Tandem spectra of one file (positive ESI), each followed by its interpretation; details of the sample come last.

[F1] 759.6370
strong (>30%): 184.0732 [C5H15NO4P+]
medium (5-30%): 759.6365 [C43H88N2O6P+ precursor]
-> Lipid SM 38:1;O2 (C43H87N2O6P, [M+H]+); chains and positions are not fixed. Eluted at 7.8 min. CE 21.

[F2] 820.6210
strong (>30%): 184.0732 [C5H15NO4P+] 820.6213 [C48H87NO7P+ precursor]
medium (5-30%): 679.5658 [C45H75O4+ loss of C3H12NO3P]
weak (<5%): 635.5884 637.5171
-> Level 3: PC O-40:6 | C48H86NO7P | [M+H]+. Eluted at 7.8 min. CE 21.

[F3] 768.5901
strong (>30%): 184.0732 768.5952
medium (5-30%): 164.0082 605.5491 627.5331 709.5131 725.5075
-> No annotation. Eluted at 7.9 min. CE 21.

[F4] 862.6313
strong (>30%): 184.0732 [C5H15NO4P+] 862.6329 [C50H89NO8P+ precursor]
-> Lipid PC 42:6 (C50H88NO8P, [M+H]+); chains and positions are not fixed. Eluted at 7.9 min. CE 21.

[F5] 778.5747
strong (>30%): 389.3050 [C25H41O3+] 778.5732 [C45H81NO7P+ precursor]
medium (5-30%): 184.0733 [C5H15NO4P+] 387.2894 [C25H39O3+] 390.2769 [C20H41NO4P+] 637.5546 [C43H73O3+ loss of C2H8NO4P]
weak (<5%): 93.0698 95.0855 [C7H11+] 109.1012 119.0855 121.1012 392.2924 [C20H43NO4P+] 415.3196 [C27H43O3+]
-> Composition C45H81NO7P+; not identified further. Likely class: Glycerophospholipids. Eluted at 7.9 min. CE 21.

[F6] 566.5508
strong (>30%): 264.2686 [C18H34N+] 548.5395 [C36H70NO2+ loss of H2O]
medium (5-30%): 252.2687 [C17H34N+] 282.2794 [C18H36NO+] 530.5297 [C36H68NO+ loss of 2 H2O]
weak (<5%): 283.2833 299.3057 310.3105 549.5442
-> Level 3: Cer 18:1;O2/18:0 | C36H71NO3 | [M+H]+. Eluted at 7.9 min. CE 21.

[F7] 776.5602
strong (>30%): 184.0733 [C5H15NO4P+]
medium (5-30%): 185.0770 186.0775 385.2739 [C25H37O3+] 522.3554 [C26H53NO7P+]
weak (<5%): 392.2921 [C20H43NO4P+] 744.5899
-> Composition C45H79NO7P+; not identified further. Likely class: Glycerophospholipids. Eluted at 7.9 min. CE 21.

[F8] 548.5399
strong (>30%): 264.2683 [C18H34N+] 548.5393 [C36H70NO2+ precursor]
medium (5-30%): 252.2684 [C17H34N+] 282.2789 [C18H36NO+] 530.5291 [C36H68NO+ loss of H2O]
-> Composition C36H70NO2+; not identified further. Likely class: Sphingolipids. Eluted at 7.9 min. CE 21.

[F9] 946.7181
strong (>30%): 264.2685 [C18H34N+] 604.6025 [C40H78NO2+] 928.7083 [C52H98NO12+ loss of H2O] 946.7200 [C52H100NO13+ precursor]
medium (5-30%): 252.2691 [C17H34N+] 282.2793 [C18H36NO+] 574.5903 [C39H76NO+] 586.5920 [C40H76NO+] 622.6119 [C40H80NO3+] 766.6556 [C46H88NO7+ loss of C6H12O6] 929.7147
weak (<5%): 236.2370 [C16H30N+] 751.5174 810.5947
-> Likely formula C52H99NO13 ([M+H]+, ion C52H100NO13+). Likely class: Sphingolipids. Eluted at 7.9 min. CE 21.

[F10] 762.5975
strong (>30%): 184.0732 [C5H15NO4P+] 762.5975 [C42H85NO8P+ precursor]
medium (5-30%): 185.0769
-> Likely formula C42H84NO8P ([M+H]+, ion C42H85NO8P+). Likely class: Glycerophospholipids. Eluted at 7.9 min. CE 21.

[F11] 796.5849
strong (>30%): 184.0732 [C5H15NO4P+] 655.5655 [C43H75O4+ loss of C2H8NO4P]
-> Composition C45H83NO8P+; not identified further. Likely class: Glycerophospholipids. Eluted at 7.9 min. CE 21.

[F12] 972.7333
strong (>30%): 264.2685 [C18H34N+] 630.6179 [C42H80NO2+] 954.7238 [C54H100NO12+ loss of H2O] 972.7347 [C54H102NO13+ precursor]
medium (5-30%): 252.2688 [C17H34N+] 282.2790 [C18H36NO+] 612.6074 [C42H78NO+] 631.6209 648.6286 [C42H82NO3+] 955.7261
weak (<5%): 600.6091 [C41H78NO+] 614.6246
-> Likely formula C54H101NO13 ([M+H]+, ion C54H102NO13+). Likely class: Sphingolipids. Eluted at 8.0 min. CE 21.

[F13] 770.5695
strong (>30%): 184.0732 [C5H15NO4P+] 629.5494 [C41H73O4+ loss of C2H8NO4P]
medium (5-30%): 341.3050 [C21H41O3+]
-> Composition C43H81NO8P+; not identified further. Likely class: Glycerophospholipids. Eluted at 8.0 min. CE 21.

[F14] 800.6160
strong (>30%): 184.0732 [C5H15NO4P+] 800.6199 [C45H87NO8P+ precursor]
-> Likely formula C45H86NO8P ([M+H]+, ion C45H87NO8P+). Likely class: Glycerophospholipids. Eluted at 8.0 min. CE 21.

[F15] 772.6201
strong (>30%): 184.0732 [C5H15NO4P+] 631.5651 [C41H75O4+ loss of C3H12NO3P] 772.6239 [C44H87NO7P+ precursor]
medium (5-30%): 632.5696
-> Lipid PC O-36:2 (C44H86NO7P, [M+H]+); chains and positions are not fixed. Eluted at 8.0 min. CE 21.

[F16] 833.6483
strong (>30%): 650.5837 774.5767 [C44H82NNaO6P+ loss of C3H9N] 833.6512 [C47H91N2NaO6P+ precursor]
medium (5-30%): 146.9816 [C2H5NaO4P+] 651.5306
weak (<5%): 184.0732 605.5509 651.5892 775.5069
-> Lipid SM 42:3;O2 (C47H91N2O6P, [M+Na]+); chains and positions are not fixed. Eluted at 8.0 min. CE 21.

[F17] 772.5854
strong (>30%): 184.0732 [C5H15NO4P+] 631.5653 [C41H75O4+ loss of C2H8NO4P]
-> Composition C43H83NO8P+; not identified further. Likely class: Glycerophospholipids. Eluted at 8.0 min. CE 21.

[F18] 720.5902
strong (>30%): 184.0732 [C5H15NO4P+] 720.5897 [C40H83NO7P+ precursor]
-> Lipid PC O-32:0 (C40H82NO7P, [M+H]+); chains and positions are not fixed. Eluted at 8.0 min. CE 21.

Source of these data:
Sample origin: Homo sapiens; human cytomegalovirus
Instrument: Thermo Orbitrap Exploris 240
Preparation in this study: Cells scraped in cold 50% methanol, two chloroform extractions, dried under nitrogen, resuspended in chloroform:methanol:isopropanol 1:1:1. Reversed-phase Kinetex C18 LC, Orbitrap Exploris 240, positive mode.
This injection: method: positive mode, reversed phase C18; time: 72 hours post infection; dose: 100 ug/mL; material: cultured primary fibroblast cells; treatment: HCMV infection with phosphonoacetic acid; strain: primary human foreskin fibroblasts (HFF)
Data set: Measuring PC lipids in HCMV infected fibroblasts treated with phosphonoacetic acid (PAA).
